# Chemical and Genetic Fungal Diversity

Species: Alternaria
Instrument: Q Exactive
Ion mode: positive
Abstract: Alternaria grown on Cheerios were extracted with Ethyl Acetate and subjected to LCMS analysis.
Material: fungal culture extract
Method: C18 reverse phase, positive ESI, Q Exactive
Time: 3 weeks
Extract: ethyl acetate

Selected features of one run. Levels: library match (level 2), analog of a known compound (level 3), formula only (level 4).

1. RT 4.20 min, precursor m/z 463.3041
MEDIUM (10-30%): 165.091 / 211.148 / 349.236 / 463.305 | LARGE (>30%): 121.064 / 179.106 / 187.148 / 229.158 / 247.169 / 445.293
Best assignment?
Ion formula C27H43O6+; adduct and structure open. Estimated probability 1.00.
Fragment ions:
  463.305: C27H43O6+ precursor
  445.293: C27H41O5+
  349.236: C21H33O4+
  247.169: C16H23O2+
  229.158: C16H21O+
  211.148: C16H19+
  187.148: C14H19+
  179.106: C11H15O2+
  165.091: C10H13O2+
  121.064: C8H9O+

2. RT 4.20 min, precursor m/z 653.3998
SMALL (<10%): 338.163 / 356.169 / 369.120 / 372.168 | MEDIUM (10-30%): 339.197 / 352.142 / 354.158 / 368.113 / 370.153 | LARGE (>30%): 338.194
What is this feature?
Unassigned.

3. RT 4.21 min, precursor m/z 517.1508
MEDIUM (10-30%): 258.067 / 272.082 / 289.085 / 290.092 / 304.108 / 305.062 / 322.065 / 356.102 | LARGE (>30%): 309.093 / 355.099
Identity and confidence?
No annotation.

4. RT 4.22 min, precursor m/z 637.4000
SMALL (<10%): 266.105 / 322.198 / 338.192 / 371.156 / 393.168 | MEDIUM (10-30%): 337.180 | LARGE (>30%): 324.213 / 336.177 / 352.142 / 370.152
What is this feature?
Unknown.

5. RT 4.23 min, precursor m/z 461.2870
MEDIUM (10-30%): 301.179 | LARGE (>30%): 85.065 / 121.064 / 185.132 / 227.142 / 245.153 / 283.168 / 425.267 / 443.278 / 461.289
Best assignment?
Ion formula C27H41O6+; adduct and structure open. Estimated probability 1.00.
Fragment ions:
  461.289: C27H41O6+ precursor
  443.278: C27H39O5+
  425.267: C27H37O4+
  301.179: C19H25O3+
  283.168: C19H23O2+
  245.153: C16H21O2+
  227.142: C16H19O+
  185.132: C14H17+
  121.064: C8H9O+
  85.065: C5H9O+

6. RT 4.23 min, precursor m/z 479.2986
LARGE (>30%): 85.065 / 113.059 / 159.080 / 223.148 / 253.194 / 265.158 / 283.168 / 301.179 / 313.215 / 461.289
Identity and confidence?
Ion formula C27H43O7+; adduct and structure open. Likely class: Steroids and steroid derivatives. Estimated probability 1.00.
Fragment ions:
  461.289: C27H41O6+
  313.215: C21H29O2+
  301.179: C19H25O3+
  253.194: C19H25+
  223.148: C17H19+
  159.080: C11H11O+
  113.059: C6H9O2+
  85.065: C5H9O+

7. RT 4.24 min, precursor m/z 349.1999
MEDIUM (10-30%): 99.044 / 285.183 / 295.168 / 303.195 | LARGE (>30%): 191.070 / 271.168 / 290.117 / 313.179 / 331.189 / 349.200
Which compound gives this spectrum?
Ion formula C20H29O5+; adduct and structure open. Estimated probability 1.00.
Fragment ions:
  349.200: C20H29O5+ precursor
  331.189: C20H27O4+
  313.179: C20H25O3+
  303.195: C19H27O3+
  295.168: C20H23O2+
  285.183: C19H25O2+
  271.168: C18H23O2+
  191.070: C11H11O3+
  99.044: C5H7O2+

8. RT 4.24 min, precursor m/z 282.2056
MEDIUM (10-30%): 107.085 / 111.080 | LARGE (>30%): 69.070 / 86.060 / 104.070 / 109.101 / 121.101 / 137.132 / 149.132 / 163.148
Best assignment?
Ion formula C16H28NO3+; adduct and structure open. Estimated probability 0.97.
Fragment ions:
  163.148: C12H19+
  149.132: C11H17+
  137.132: C10H17+
  111.080: C7H11O+
  109.101: C8H13+
  107.085: C8H11+
  104.070: C4H10NO2+
  86.060: C4H8NO+
  69.070: C5H9+

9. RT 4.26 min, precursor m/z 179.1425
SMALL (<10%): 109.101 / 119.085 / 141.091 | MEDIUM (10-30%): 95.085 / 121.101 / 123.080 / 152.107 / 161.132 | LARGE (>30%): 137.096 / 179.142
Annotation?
Ion formula C12H19O+; adduct and structure open. Estimated probability 1.00.
Fragment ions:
  179.142: C12H19O+ precursor
  161.132: C12H17+
  137.096: C9H13O+
  123.080: C8H11O+
  119.085: C9H11+
  109.101: C8H13+
  95.085: C7H11+

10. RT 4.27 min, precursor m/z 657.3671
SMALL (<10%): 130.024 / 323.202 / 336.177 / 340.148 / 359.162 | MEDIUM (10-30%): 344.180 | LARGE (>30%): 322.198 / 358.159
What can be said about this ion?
Unknown.

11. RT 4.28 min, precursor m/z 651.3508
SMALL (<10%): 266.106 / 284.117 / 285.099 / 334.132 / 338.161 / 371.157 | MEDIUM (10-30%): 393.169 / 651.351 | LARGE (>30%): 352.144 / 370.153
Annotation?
Unknown.

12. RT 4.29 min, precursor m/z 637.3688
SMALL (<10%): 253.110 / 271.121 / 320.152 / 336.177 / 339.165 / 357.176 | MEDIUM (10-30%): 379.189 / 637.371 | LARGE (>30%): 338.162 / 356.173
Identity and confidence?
Not annotated.

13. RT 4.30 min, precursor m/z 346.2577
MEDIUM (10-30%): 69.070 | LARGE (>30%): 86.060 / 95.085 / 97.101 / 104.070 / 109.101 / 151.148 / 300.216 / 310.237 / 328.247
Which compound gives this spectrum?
C18H36NO5+; most likely C18H35NO5 as [M+H]+. No structure assigned. Estimated probability 0.95.
Fragment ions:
  328.247: C18H34NO4+
  310.237: C18H32NO3+
  300.216: C16H30NO4+
  151.148: C11H19+
  109.101: C8H13+
  104.070: C4H10NO2+
  97.101: C7H13+
  95.085: C7H11+
  86.060: C4H8NO+
  69.070: C5H9+

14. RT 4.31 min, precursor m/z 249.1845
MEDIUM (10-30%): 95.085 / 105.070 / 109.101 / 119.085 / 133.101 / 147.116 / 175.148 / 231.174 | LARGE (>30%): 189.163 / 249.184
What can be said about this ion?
Ion formula C16H25O2+; adduct and structure open. Estimated probability 1.00.
Fragment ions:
  249.184: C16H25O2+ precursor
  231.174: C16H23O+
  189.163: C14H21+
  175.148: C13H19+
  147.116: C11H15+
  133.101: C10H13+
  119.085: C9H11+
  109.101: C8H13+
  105.070: C8H9+
  95.085: C7H11+

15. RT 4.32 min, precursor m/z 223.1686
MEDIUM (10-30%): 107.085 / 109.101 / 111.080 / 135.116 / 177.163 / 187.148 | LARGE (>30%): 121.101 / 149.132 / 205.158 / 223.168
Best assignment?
Ion formula C14H23O2+; adduct and structure open. Estimated probability 1.00.
Fragment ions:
  223.168: C14H23O2+ precursor
  205.158: C14H21O+
  187.148: C14H19+
  177.163: C13H21+
  149.132: C11H17+
  135.116: C10H15+
  111.080: C7H11O+
  109.101: C8H13+
  107.085: C8H11+

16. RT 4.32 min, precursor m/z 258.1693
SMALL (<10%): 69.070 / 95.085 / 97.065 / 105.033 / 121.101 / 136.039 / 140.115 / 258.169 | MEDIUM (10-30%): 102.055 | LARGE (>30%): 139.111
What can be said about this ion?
Ion formula C13H24NO4+; adduct and structure open. Estimated probability 0.99.
Fragment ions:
  258.169: C13H24NO4+ precursor
  139.111: C9H15O+
  136.039: C7H6NO2+
  102.055: C4H8NO2+
  97.065: C6H9O+
  95.085: C7H11+
  69.070: C5H9+

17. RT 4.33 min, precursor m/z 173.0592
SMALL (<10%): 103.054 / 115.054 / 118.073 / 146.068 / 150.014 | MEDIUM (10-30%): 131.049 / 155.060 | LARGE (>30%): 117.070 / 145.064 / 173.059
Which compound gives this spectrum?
Ion formula C11H9O2+; adduct and structure open. Estimated probability 1.00.
Fragment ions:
  173.059: C11H9O2+ precursor
  145.064: C10H9O+
  131.049: C9H7O+
  117.070: C9H9+
  115.054: C9H7+
  103.054: C8H7+

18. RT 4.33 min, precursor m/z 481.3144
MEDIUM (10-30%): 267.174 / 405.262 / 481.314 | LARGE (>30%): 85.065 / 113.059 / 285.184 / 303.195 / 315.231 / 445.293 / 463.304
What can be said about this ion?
Ion formula C27H45O7+; adduct and structure open. Likely class: Steroids and steroid derivatives. Estimated probability 1.00.
Fragment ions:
  481.314: C27H45O7+ precursor
  463.304: C27H43O6+
  445.293: C27H41O5+
  405.262: C24H37O5+
  315.231: C21H31O2+
  303.195: C19H27O3+
  113.059: C6H9O2+
  85.065: C5H9O+

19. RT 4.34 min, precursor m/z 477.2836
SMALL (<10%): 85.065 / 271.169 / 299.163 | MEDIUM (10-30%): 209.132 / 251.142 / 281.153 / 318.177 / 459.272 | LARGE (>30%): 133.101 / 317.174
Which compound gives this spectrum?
Ion formula C27H41O7+; adduct and structure open. Estimated probability 0.95.
Fragment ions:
  459.272: C27H39O6+
  317.174: C19H25O4+
  299.163: C19H23O3+
  271.169: C18H23O2+
  251.142: C18H19O+
  209.132: C16H17+
  133.101: C10H13+
  85.065: C5H9O+

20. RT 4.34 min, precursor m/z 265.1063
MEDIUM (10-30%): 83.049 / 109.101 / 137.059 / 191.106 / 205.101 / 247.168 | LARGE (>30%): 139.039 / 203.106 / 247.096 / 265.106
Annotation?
Ion formula C14H17O5+; adduct and structure open. Estimated probability 1.00.
Fragment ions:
  265.106: C14H17O5+ precursor
  247.096: C14H15O4+
  203.106: C13H15O2+
  191.106: C12H15O2+
  139.039: C7H7O3+
  137.059: C8H9O2+
  109.101: C8H13+
  83.049: C5H7O+

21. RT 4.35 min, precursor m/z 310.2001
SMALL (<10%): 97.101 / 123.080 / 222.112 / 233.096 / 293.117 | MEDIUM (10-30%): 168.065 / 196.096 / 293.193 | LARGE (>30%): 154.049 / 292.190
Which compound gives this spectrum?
C17H28NO4+; most likely C17H27NO4 as [M+H]+. No structure assigned. Estimated probability 0.97.
Ranked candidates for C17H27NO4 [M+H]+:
  0.49 COn1ccc(O)c(C2C(C)CC(C)CC(C)(O)C2C)c1=O
  0.03 CCC1C(c2c(O)ccn(O)c2=O)C(C)CC(C)CC1(C)O (in silico)
  0.48 not listed
Fragment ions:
  292.190: C17H26NO3+
  222.112: C12H16NO3+
  196.096: C10H14NO3+
  168.065: C8H10NO3+
  154.049: C7H8NO3+
  123.080: C8H11O+
  97.101: C7H13+

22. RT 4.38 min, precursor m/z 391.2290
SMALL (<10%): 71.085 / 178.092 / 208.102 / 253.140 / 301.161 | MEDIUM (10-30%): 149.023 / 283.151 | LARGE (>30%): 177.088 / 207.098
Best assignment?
Neutral formula C15H30N6O6 ([M+H]+); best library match Hexa(methoxymethyl)melamine, SMILES COCN(COC)c1nc(N(COC)COC)nc(N(COC)COC)n1. Belongs to Organonitrogen compounds.
Fragment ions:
  301.161: C11H21N6O4+
  207.098: C8H11N6O+
  177.088: C7H9N6+

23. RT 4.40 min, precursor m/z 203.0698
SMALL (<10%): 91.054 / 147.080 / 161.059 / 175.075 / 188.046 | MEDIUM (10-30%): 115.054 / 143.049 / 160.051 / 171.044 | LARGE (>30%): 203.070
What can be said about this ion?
Ion formula C12H11O3+; adduct and structure open. Estimated probability 1.00.
Fragment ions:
  203.070: C12H11O3+ precursor
  188.046: C11H8O3+•
  175.075: C11H11O2+
  171.044: C11H7O2+
  161.059: C10H9O2+
  160.051: C10H8O2+•
  147.080: C10H11O+
  143.049: C10H7O+
  115.054: C9H7+
  91.054: C7H7+

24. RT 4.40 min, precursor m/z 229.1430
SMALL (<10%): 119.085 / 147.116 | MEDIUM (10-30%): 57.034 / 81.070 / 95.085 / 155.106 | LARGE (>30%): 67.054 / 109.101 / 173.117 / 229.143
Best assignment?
Ion formula C12H21O4+; adduct and structure open. Estimated probability 1.00.
Fragment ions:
  229.143: C12H21O4+ precursor
  173.117: C9H17O3+
  155.106: C9H15O2+
  147.116: C11H15+
  119.085: C9H11+
  109.101: C8H13+
  95.085: C7H11+
  81.070: C6H9+
  67.054: C5H7+
  57.034: C3H5O+

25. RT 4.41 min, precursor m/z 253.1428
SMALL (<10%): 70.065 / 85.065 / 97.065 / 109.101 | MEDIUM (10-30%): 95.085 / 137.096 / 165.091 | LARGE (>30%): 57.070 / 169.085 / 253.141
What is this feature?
C14H21O4+; most likely C14H20O4 as [M+H]+. No structure assigned. Estimated probability 0.95.
Ranked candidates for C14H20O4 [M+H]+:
  0.18 CCC(C)C(=O)C1=C(O)C(C)=C(O)C(C)(C)C1=O
  0.06 CC1=C(O)C(C)(C)C(=O)C(C(=O)CC(C)C)=C1O
  0.76 not listed
Fragment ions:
  253.141: C14H21O4+ precursor
  169.085: C9H13O3+
  165.091: C10H13O2+
  137.096: C9H13O+
  109.101: C8H13+
  97.065: C6H9O+
  95.085: C7H11+
  85.065: C5H9O+
  57.070: C4H9+

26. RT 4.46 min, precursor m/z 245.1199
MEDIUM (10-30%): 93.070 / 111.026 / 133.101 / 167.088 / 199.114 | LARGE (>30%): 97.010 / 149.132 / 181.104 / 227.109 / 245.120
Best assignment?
Ion formula C12H21O3S+; adduct and structure open. Estimated probability 0.99.
Fragment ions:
  245.120: C12H21O3S+ precursor
  227.109: C12H19O2S+
  199.114: C11H19OS+
  181.104: C11H17S+
  167.088: C10H15S+
  149.132: C11H17+
  133.101: C10H13+
  111.026: C6H7S+
  97.010: C5H5S+
  93.070: C7H9+

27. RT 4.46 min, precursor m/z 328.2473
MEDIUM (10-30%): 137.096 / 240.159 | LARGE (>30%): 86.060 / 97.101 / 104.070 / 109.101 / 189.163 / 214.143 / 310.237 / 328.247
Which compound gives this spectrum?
C18H34NO4+; most likely C18H33NO4 as [M+H]+. No structure assigned. Estimated probability 0.82.
Fragment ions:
  328.247: C18H34NO4+ precursor
  310.237: C18H32NO3+
  240.159: C13H22NO3+
  214.143: C11H20NO3+
  137.096: C9H13O+
  109.101: C8H13+
  104.070: C4H10NO2+
  97.101: C7H13+
  86.060: C4H8NO+

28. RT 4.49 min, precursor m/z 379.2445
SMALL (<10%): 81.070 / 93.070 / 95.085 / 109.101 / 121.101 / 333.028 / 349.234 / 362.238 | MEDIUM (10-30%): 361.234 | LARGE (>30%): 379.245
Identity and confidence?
C20H36NaO5+; most likely C20H36O5 as [M+Na]+. No structure assigned. Likely class: Prenol lipids. Estimated probability 0.97.
Fragment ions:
  379.245: C20H36NaO5+ precursor
  361.234: C20H34NaO4+
  349.234: C19H34NaO4+
  109.101: C8H13+
  95.085: C7H11+
  93.070: C7H9+
  81.070: C6H9+

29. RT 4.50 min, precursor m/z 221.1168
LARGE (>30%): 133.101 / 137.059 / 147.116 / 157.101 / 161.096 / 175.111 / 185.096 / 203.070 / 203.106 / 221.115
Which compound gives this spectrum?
Ion formula C13H17O3+; adduct and structure open. Estimated probability 1.00.
Fragment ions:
  221.115: C13H17O3+ precursor
  203.106: C13H15O2+
  185.096: C13H13O+
  175.111: C12H15O+
  161.096: C11H13O+
  157.101: C12H13+
  147.116: C11H15+
  137.059: C8H9O2+
  133.101: C10H13+

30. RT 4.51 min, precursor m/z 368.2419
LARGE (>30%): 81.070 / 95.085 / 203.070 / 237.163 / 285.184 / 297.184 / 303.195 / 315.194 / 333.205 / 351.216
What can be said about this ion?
C20H34NO5+; most likely C20H30O5 as [M+NH4]+. No structure assigned. Estimated probability 0.98.
Fragment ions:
  351.216: C20H31O5+
  333.205: C20H29O4+
  315.194: C20H27O3+
  303.195: C19H27O3+
  297.184: C20H25O2+
  285.184: C19H25O2+
  237.163: C18H21+
  95.085: C7H11+
  81.070: C6H9+

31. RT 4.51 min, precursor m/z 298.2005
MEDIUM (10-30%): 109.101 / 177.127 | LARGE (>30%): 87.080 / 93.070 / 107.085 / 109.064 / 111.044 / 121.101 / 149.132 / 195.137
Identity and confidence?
Ion formula C16H28NO4+; adduct and structure open. Estimated probability 1.00.
Fragment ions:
  195.137: C12H19O2+
  177.127: C12H17O+
  149.132: C11H17+
  111.044: C6H7O2+
  109.101: C8H13+
  109.064: C7H9O+
  107.085: C8H11+
  93.070: C7H9+
  87.080: C5H11O+

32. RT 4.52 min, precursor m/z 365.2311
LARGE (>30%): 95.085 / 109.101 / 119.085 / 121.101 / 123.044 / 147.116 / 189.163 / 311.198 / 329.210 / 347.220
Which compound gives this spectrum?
Precursor ion composition C21H33O5+; no structure assigned.
Fragment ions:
  347.220: C21H31O4+
  329.210: C21H29O3+
  189.163: C14H21+
  147.116: C11H15+
  123.044: C7H7O2+
  119.085: C9H11+
  109.101: C8H13+
  95.085: C7H11+

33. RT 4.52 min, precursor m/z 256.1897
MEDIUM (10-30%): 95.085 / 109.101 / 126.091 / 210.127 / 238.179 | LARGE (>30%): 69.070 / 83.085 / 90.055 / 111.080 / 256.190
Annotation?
Ion formula C14H26NO3+; adduct and structure open. Estimated probability 1.00.
Fragment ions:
  256.190: C14H26NO3+ precursor
  238.179: C14H24NO2+
  126.091: C7H12NO+
  111.080: C7H11O+
  109.101: C8H13+
  95.085: C7H11+
  90.055: C3H8NO2+
  83.085: C6H11+
  69.070: C5H9+

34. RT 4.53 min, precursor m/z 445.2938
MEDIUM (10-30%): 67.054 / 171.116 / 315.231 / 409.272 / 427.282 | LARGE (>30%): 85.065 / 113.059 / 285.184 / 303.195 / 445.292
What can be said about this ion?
Ion formula C27H41O5+; adduct and structure open. Likely class: Steroids and steroid derivatives. Estimated probability 1.00.
Fragment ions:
  445.292: C27H41O5+ precursor
  427.282: C27H39O4+
  409.272: C27H37O3+
  315.231: C21H31O2+
  303.195: C19H27O3+
  285.184: C19H25O2+
  171.116: C13H15+
  113.059: C6H9O2+
  85.065: C5H9O+
  67.054: C5H7+

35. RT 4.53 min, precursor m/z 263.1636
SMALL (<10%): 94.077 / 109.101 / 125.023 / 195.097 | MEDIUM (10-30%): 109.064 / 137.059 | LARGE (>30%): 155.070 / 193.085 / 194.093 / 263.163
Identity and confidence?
C16H23O3+; most likely C16H22O3 as [M+H]+. No structure assigned. Estimated probability 0.96.
Fragment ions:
  263.163: C16H23O3+ precursor
  194.093: C11H14O3+•
  193.085: C11H13O3+
  155.070: C8H11O3+
  137.059: C8H9O2+
  109.101: C8H13+
  109.064: C7H9O+

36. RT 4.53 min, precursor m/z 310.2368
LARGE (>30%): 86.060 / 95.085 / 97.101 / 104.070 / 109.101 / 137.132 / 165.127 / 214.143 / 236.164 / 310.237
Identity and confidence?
Ion formula C18H32NO3+; adduct and structure open. Estimated probability 1.00.
Fragment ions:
  310.237: C18H32NO3+ precursor
  236.164: C14H22NO2+
  214.143: C11H20NO3+
  165.127: C11H17O+
  137.132: C10H17+
  109.101: C8H13+
  104.070: C4H10NO2+
  97.101: C7H13+
  95.085: C7H11+
  86.060: C4H8NO+

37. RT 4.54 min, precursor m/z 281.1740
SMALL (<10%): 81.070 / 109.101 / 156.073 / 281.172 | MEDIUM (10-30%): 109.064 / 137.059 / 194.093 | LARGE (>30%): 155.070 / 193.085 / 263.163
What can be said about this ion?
Ion formula C16H25O4+; adduct and structure open. Estimated probability 1.00.
Fragment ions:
  281.172: C16H25O4+ precursor
  263.163: C16H23O3+
  194.093: C11H14O3+•
  193.085: C11H13O3+
  155.070: C8H11O3+
  137.059: C8H9O2+
  109.101: C8H13+
  109.064: C7H9O+
  81.070: C6H9+

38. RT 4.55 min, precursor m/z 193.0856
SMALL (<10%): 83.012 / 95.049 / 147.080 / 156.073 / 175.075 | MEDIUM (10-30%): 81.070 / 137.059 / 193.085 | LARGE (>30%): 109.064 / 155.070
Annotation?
Ion formula C11H13O3+; adduct and structure open. Estimated probability 0.96. May be an in-source fragment of 35.
Fragment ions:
  193.085: C11H13O3+ precursor
  155.070: C8H11O3+
  137.059: C8H9O2+
  109.064: C7H9O+
  83.012: C4H3O2+
  81.070: C6H9+
